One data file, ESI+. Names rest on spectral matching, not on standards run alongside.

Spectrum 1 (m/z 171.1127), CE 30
70.0659/4 C4H8N+
72.0451/6 C3H6NO+ (loss of C5H9NO)
72.0815/21 C4H10N+ (loss of C4H5NO2)
81.0704/4 C6H9+ (loss of C2H6N2O2)
83.0860/2 C6H11+ (loss of C2H4N2O2)
86.0969/2 C5H12N+ (loss of C3H3NO2)
89.0714/9 C3H9N2O+ (loss of C5H6O)
99.0920/5 C5H11N2+ (loss of C3H4O2)
100.0761/2 C5H10NO+ (loss of C3H5NO)
100.1124/17 C6H14N+ (loss of C2HNO2)
109.0650/14 C7H9O+ (loss of CH6N2O)
110.0683/3
111.0442/2 C6H7O2+ (loss of C2H8N2)
111.0806/4 C7H11O+ (loss of CH4N2O)
114.0915/14 C6H12NO+ (loss of C2H3NO)
123.0805/4
125.0963/5
125.1074/18 C7H13N2+ (loss of CH2O2)
126.0913/4 C7H12NO+ (loss of CH3NO)
126.1275/3
131.1179/14
152.0704/3
153.0910/3
153.1020/4 C8H13N2O+ (loss of H2O)
154.0861/5 C8H12NO2+ (loss of NH3)
155.1178/17
169.0968/6
171.1126/100 C8H15N2O2+ precursor
Best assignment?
Ion formula C8H15N2O2+; adduct and structure open. Estimated probability 0.99. Eluted at 13.0 min.

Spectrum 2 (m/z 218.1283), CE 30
53.0395/2
57.0707/2
70.0658/4
72.0815/70 C4H10N+
73.0848/5
84.0813/5 C5H10N+
89.1079/8
95.0495/7 C6H7O+
105.0451/5 C6H5N2+
131.1179/9
141.0003/4
142.9962/25
143.9996/5
147.0551/4
160.0227/10
173.0711/4 C10H9N2O+ (loss of C2H7N)
201.1020/100 C12H13N2O+ (loss of NH3)
202.1056/13
218.1283/4 C12H16N3O+ precursor
Best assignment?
C12H16N3O+; most likely C12H15N3O as [M+H]+. No structure assigned. Estimated probability 0.95. Eluted at 12.8 min.
Chance of each structure for C12H15N3O [M+H]+: 3-(4-aminobutyl)quinazolin-4-one, NCCCCn1cnc2ccccc2c1=O 0.12; N-(4-aminobutyl)-4-cyanobenzamide, N#Cc1ccc(C(=O)NCCCCN)cc1 (in silico) 0.04; other 0.84

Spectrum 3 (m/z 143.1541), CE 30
55.0551/3
58.0659/3
60.0453/5
69.0706/2
70.0658/6 C4H8N+ (loss of C4H11N)
72.0815/66 C4H10N+ (loss of C4H9N)
83.0861/2
84.0450/4
84.0813/6 C5H10N+ (loss of C3H9N)
85.0289/2
85.0654/9
86.0969/5 C5H12N+ (loss of C3H7N)
97.0765/4
98.0605/6
98.0968/13 C6H12N+ (loss of C2H7N)
100.0760/2
100.1124/100 C6H14N+ (loss of C2H5N)
101.1158/6
120.0237/6
121.9663/3
123.0553/9
124.0587/3
126.0914/3
128.1069/3
141.1021/9
141.1215/3
141.1386/2
143.1541/10 C8H19N2+ precursor
Which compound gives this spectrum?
Ion formula C8H19N2+; adduct and structure open. Estimated probability 0.99. Eluted at 12.7 min.

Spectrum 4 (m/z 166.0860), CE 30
98.0603/2
119.0856/2
120.0808/100 C8H10N+ (loss of CH2O2)
121.0841/9
123.0441/2
123.0803/2
124.0870/2
124.1121/2
125.1073/7
131.0491/3 C9H7O+ (loss of H2O + NH3)
137.0959/3
149.0597/2 C9H9O2+ (loss of NH3)
166.0861/8 C9H12NO2+ precursor
Which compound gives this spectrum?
Neutral formula C9H11NO2 ([M+H]+); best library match Phenylalanine, SMILES NC(Cc1ccccc1)C(=O)O. Belongs to Organic acids and derivatives / Carboxylic acids and derivatives. Eluted at 12.9 min.

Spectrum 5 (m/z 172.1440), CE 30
58.0660/2
72.0815/17 C4H10N+
86.0969/5 C5H12N+ (loss of C3H6N2O)
89.0714/6 C3H9N2O+ (loss of C5H9N)
99.0921/3
100.1124/49 C6H14N+ (loss of C2H4N2O)
111.0807/4
113.0711/7 C5H9N2O+ (loss of C3H9N)
114.0915/9 C6H12NO+ (loss of C2H6N2)
125.0962/4
125.1073/15 C7H13N2+ (loss of CH5NO)
126.0913/2
126.1278/3
128.1434/7
130.1589/2
131.1179/6 C6H15N2O+ (loss of C2H3N)
154.0860/3
155.1177/100 C8H15N2O+ (loss of NH3)
156.1211/8
170.1174/2
170.1649/2
172.1442/56 C8H18N3O+ precursor
What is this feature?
Ion formula C8H18N3O+; adduct and structure open. Estimated probability 0.97. Eluted at 12.7 min.

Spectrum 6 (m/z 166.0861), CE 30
98.0604/2
120.0809/100 C8H10N+ (loss of CH2O2)
121.0842/9
122.0965/2
124.0872/2
125.1074/5
131.0490/2 C9H7O+ (loss of H2O + NH3)
137.0961/2
147.0803/2
149.0598/3 C9H9O2+ (loss of NH3)
166.0861/10 C9H12NO2+ precursor
Best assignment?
Neutral formula C9H11NO2 ([M+H]+); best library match Phenylalanine, SMILES C(=O)(O)C(N)Cc1ccccc1. Regioisomers cannot be ruled out by MS2. (Organic acids and derivatives > Carboxylic acids and derivatives). Eluted at 12.7 min.

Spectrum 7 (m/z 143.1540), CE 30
53.0394/3
55.0551/4
58.0660/3
60.0452/4
60.0564/3
70.0659/8 C4H8N+ (loss of C4H11N)
72.0815/61 C4H10N+ (loss of C4H9N)
84.0449/5
84.0813/13 C5H10N+ (loss of C3H9N)
85.0654/12
86.0970/4 C5H12N+ (loss of C3H7N)
95.0494/3
97.0764/3
97.1015/3
98.0605/7
98.0968/10 C6H12N+ (loss of C2H7N)
100.0760/6
100.1124/100 C6H14N+ (loss of C2H5N)
101.1157/7
120.0237/5
121.9663/3
123.0554/18
126.0913/3
128.1071/3
141.0657/4
141.1022/16
141.1214/4
143.1542/9 C8H19N2+ precursor
Identity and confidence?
Ion formula C8H19N2+; adduct and structure open. Estimated probability 0.99. Eluted at 12.9 min.

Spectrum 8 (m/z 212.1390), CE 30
53.0394/4
57.0707/4 C4H9+
70.0659/3
72.0815/3
90.0918/4 C4H12NO+
95.0496/5 C6H7O+
105.0450/3
141.0003/36
158.0269/23
167.1177/9 C9H15N2O+ (loss of CH3NO)
195.1126/100 C10H15N2O2+ (loss of NH3)
196.1161/11
212.1390/24 C10H18N3O2+ precursor
Best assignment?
Ion formula C10H18N3O2+; adduct and structure open. Class: Carboxylic acids and derivatives. Estimated probability 0.93. Eluted at 12.9 min.
Chance of each structure: NCCCC1NC(=O)C2CCCN2C1=O as [M+H]+ 0.34; O=C1C2CCCN2C(=O)C2CCCN12 as [M+NH4]+ 0.07; other 0.59

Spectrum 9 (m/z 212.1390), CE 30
70.0658/3
90.0918/3
141.0004/15
158.0269/8
167.1178/9 C9H15N2O+ (loss of CH3NO)
195.1127/100 C10H15N2O2+ (loss of NH3)
196.1161/12
212.1391/26 C10H18N3O2+ precursor
What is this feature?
Ion formula C10H18N3O2+; adduct and structure open. Class: Carboxylic acids and derivatives. Estimated probability 0.93. Eluted at 12.7 min.
Chance of each structure: NCCCC1NC(=O)C2CCCN2C1=O as [M+H]+ 0.34; O=C1C2CCCN2C(=O)C2CCCN12 as [M+NH4]+ 0.07; other 0.59

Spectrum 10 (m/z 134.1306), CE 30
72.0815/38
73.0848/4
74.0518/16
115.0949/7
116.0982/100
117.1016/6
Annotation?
Unassigned. Eluted at 13.1 min.

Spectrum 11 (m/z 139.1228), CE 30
53.0395/4 C4H5+ (loss of C4H10N2)
58.0659/1 C3H8N+ (loss of C5H7N)
70.0659/2 C4H8N+ (loss of C4H7N)
72.0815/4 C4H10N+ (loss of C4H5N)
76.0949/2
81.0453/1 C4H5N2+ (loss of C4H10)
91.1137/1
93.0703/1 C7H9+ (loss of CH6N2)
95.0495/5
95.0608/9 C5H7N2+ (loss of C3H8)
95.0859/1 C7H11+ (loss of CH4N2)
96.0812/2 C6H10N+ (loss of C2H5N)
97.0652/2
97.0764/6 C5H9N2+ (loss of C3H6)
98.0968/7 C6H12N+ (loss of C2H3N)
105.0449/2
111.0919/5 C6H11N2+ (loss of C2H4)
120.1116/4
121.0649/4
121.1014/1
121.1087/1
122.0965/1 C8H12N+ (loss of NH3)
123.0554/5
123.0918/1 C7H11N2+ (loss of CH4)
137.1072/1
139.1229/100 C8H15N2+ precursor
What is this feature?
Ion formula C8H15N2+; adduct and structure open. Estimated probability 0.96. Eluted at 13.0 min.

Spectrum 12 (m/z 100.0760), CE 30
55.0551/2 C4H7+ (loss of CH3NO)
56.0504/3 C3H6N+ (loss of C2H4O)
58.0660/6 C3H8N+ (loss of C2H2O)
72.0451/9 C3H6NO+ (loss of C2H4)
72.0815/1 C4H10N+ (loss of CO)
73.0484/1
82.0657/2 C5H8N+ (loss of H2O)
98.0967/1
100.0760/100 C5H10NO+ precursor
Which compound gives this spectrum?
Ion formula C5H10NO+; adduct and structure open. Estimated probability 0.99. Eluted at 12.8 min.

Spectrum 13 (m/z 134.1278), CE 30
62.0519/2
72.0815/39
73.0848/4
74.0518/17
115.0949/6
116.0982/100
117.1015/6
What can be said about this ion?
No annotation. Eluted at 12.7 min.

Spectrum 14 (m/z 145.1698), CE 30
58.0660/9 C3H8N+ (loss of C5H13N)
72.0815/100 C4H10N+ (loss of C4H11N)
75.0924/7 C3H11N2+ (loss of C5H10)
84.0813/5
85.0653/4
86.0605/4
98.0968/3
100.0219/15
100.0761/3
100.1124/80 C6H14N+ (loss of C2H7N)
101.1158/8
102.0829/2
105.0008/3
112.1123/20
121.9662/2
128.1070/13
128.1432/2
129.1386/16 C7H17N2+ (loss of CH4)
145.1699/6 C8H21N2+ precursor
Which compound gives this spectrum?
Ion formula C8H21N2+; adduct and structure open. Class: Organonitrogen compounds. Estimated probability 1.00. Eluted at 13.0 min.

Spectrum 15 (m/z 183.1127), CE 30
70.0659/5 C4H8N+
72.0815/22 C4H10N+
84.0449/1
84.0812/1
95.0857/1
96.0812/3 C6H10N+ (loss of C3H5NO2)
97.0763/3 C5H9N2+ (loss of C4H6O2)
98.0967/5 C6H12N+ (loss of C3H3NO2)
105.0338/1
111.0919/4 C6H11N2+ (loss of C3H4O2)
113.1075/33 C6H13N2+ (loss of C3H2O2)
119.0491/3 C8H7O+ (loss of CH8N2O)
123.0440/5 C7H7O2+ (loss of C2H8N2)
123.0804/6 C8H11O+ (loss of CH4N2O)
123.0917/21 C7H11N2+ (loss of C2H4O2)
123.1169/2
136.0756/12 C8H10NO+ (loss of CH5NO)
139.0866/1
139.1228/39 C8H15N2+ (loss of CO2)
140.1261/2
141.1384/3
147.0440/3
153.1020/4 C8H13N2O+ (loss of CH2O)
165.0544/9
165.0912/2
165.1020/5 C9H13N2O+ (loss of H2O)
181.1335/2
183.1126/100 C9H15N2O2+ precursor
Which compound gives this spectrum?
Ion formula C9H15N2O2+; adduct and structure open. Estimated probability 0.99. Eluted at 12.7 min.

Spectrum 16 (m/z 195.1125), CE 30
58.0659/2 C3H8N+
59.0500/1
70.0658/4 C4H8N+
72.0815/23 C4H10N+
73.0848/2
83.0862/1
88.0761/1
89.0602/2
95.0495/2 C6H7O+
98.0604/3 C5H8NO+ (loss of C5H7NO)
111.0805/1
116.9681/1
122.0964/1
123.0111/8
123.0806/2 C8H11O+ (loss of C2H4N2O)
125.0710/4 C6H9N2O+ (loss of C4H6O)
135.0440/5 C8H7O2+ (loss of C2H8N2)
137.0961/2 C9H13O+ (loss of CH2N2O)
138.0912/1
141.0216/1
148.0224/1
167.0700/3
167.1178/21 C9H15N2O+ (loss of CO)
168.1209/2
177.1018/1
193.0971/1
195.1127/100 C10H15N2O2+ precursor
Identity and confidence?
Ion formula C10H15N2O2+; adduct and structure open. Estimated probability 0.99. Eluted at 12.8 min.

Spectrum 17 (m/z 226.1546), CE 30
58.0660/3
70.0658/7 C4H8N+
72.0815/4
84.0449/3
84.0813/9 C5H10N+
93.0704/3
99.0920/10 C5H11N2+
102.9852/2
112.0871/4
112.1123/7 C7H14N+
121.0651/3
123.0805/6 C8H11O+
125.0710/9 C6H9N2O+
129.1387/8 C7H17N2+ (loss of C4H3NO2)
137.1073/10 C8H13N2+ (loss of C3H7NO2)
141.0002/4
153.0659/2
154.9292/2
165.0544/8
167.9366/7
169.0858/3
181.0971/3
181.1333/3
209.0918/4
209.1282/100 C11H17N2O2+ (loss of NH3)
210.1319/14
224.1280/14
226.1546/58 C11H20N3O2+ precursor
What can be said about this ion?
C11H20N3O2+; most likely C11H19N3O2 as [M+H]+. No structure assigned. Estimated probability 0.80. Eluted at 13.0 min.

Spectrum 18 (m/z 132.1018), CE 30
60.0452/2
72.0451/16 C3H6NO+ (loss of C3H8O)
72.0815/79 C4H10N+ (loss of C2H4O2)
73.0484/2
73.0849/2
74.0518/15
114.0916/100 C6H12NO+ (loss of H2O)
115.0949/15
116.0982/100
Annotation?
C6H14NO2+; most likely C6H13NO2 as [M+H]+. No structure assigned. Estimated probability 0.97. Eluted at 12.7 min.

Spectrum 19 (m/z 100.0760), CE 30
55.0551/1 C4H7+ (loss of CH3NO)
56.0503/2 C3H6N+ (loss of C2H4O)
58.0660/5 C3H8N+ (loss of C2H2O)
72.0451/14 C3H6NO+ (loss of C2H4)
72.0815/1 C4H10N+ (loss of CO)
73.0484/1
82.0657/1 C5H8N+ (loss of H2O)
100.0760/100 C5H10NO+ precursor
Which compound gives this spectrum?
Ion formula C5H10NO+; adduct and structure open. Estimated probability 0.99. Eluted at 12.9 min.

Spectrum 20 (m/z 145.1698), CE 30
58.0660/10 C3H8N+ (loss of C5H13N)
72.0815/100 C4H10N+ (loss of C4H11N)
75.0924/7 C3H11N2+ (loss of C5H10)
84.0813/6
85.0654/3
86.0970/2
98.0604/2
98.0968/3
100.0219/18
100.0761/3
100.1124/77 C6H14N+ (loss of C2H7N)
101.1157/7
102.0826/2
105.0008/4
112.1123/19
128.1070/12
128.1435/2
129.1386/15 C7H17N2+ (loss of CH4)
145.1698/5 C8H21N2+ precursor
What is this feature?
Ion formula C8H21N2+; adduct and structure open. Class: Organonitrogen compounds. Estimated probability 1.00. Eluted at 12.8 min.

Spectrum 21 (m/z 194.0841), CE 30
58.0660/7 C3H8N+
59.0500/2
70.0660/7 C4H8N+
71.0737/4
72.0815/68 C4H10N+
73.0847/4
88.0397/2
89.0602/6 C4H9O2+
95.0495/5 C6H7O+ (loss of CH9NO2S)
98.0604/6 C5H8NO+ (loss of C2H8O2S)
100.0220/2
123.0111/21 C3H7O3S+ (loss of C4H9N)
125.0711/11
135.0440/12
137.0959/2
146.0269/16 C5H8NO2S+ (loss of C2H8O)
147.0305/2
147.0803/5
148.0226/2
148.0335/2
153.0655/2
167.0701/10
167.1178/36
189.1081/2
192.0322/2
192.1128/2
192.1380/2
194.0844/100 C7H16NO3S+ precursor
Which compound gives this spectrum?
Ion formula C7H16NO3S+; adduct and structure open. Class: Organic sulfonic acids and derivatives. Estimated probability 0.95. Eluted at 12.9 min.
Chance of each structure: C=C[N+](C)(C)CCCS(=O)(=O)O as [M]+ (in silico) 0.15; 3-[2-hydroxypropyl(methyl)amino]propane-1-sulfonic acid, CC(O)CN(C)CCCS(=O)(=O)O as [M+H-H2O]+ 0.08; C[N+](C)(CCO)CCCS(=O)(=O)[O-] as [M+H-H2O]+ 0.06; other 0.71

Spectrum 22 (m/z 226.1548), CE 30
70.0659/5 C4H8N+
72.0815/3
84.0813/5 C5H10N+
99.0920/9 C5H11N2+
112.1123/5 C7H14N+
121.1013/2
123.0805/4
125.0710/7 C6H9N2O+
129.1023/2
129.1387/6 C7H17N2+ (loss of C4H3NO2)
137.1073/6 C8H13N2+ (loss of C3H7NO2)
153.0660/2
165.0545/4
169.0857/2
181.1333/3
209.1282/100 C11H17N2O2+ (loss of NH3)
210.1319/12
224.1279/8
226.1547/55 C11H20N3O2+ precursor
Identity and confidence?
C11H20N3O2+; most likely C11H19N3O2 as [M+H]+. No structure assigned. Estimated probability 0.80. Eluted at 12.8 min.

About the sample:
Source: Mus musculus gut microbiota
Mass spectrometer: Thermo Q Exactive Orbitrap
Run details: dose: 4 g/L; material: culture medium of fecal microbiota; method: HILIC positive mode; time: 24 h; treatment: 13C-cellulose; chromatography: HILIC; SeQuant ZIC-HILIC (150 x 2.1mm, 5um)
Project: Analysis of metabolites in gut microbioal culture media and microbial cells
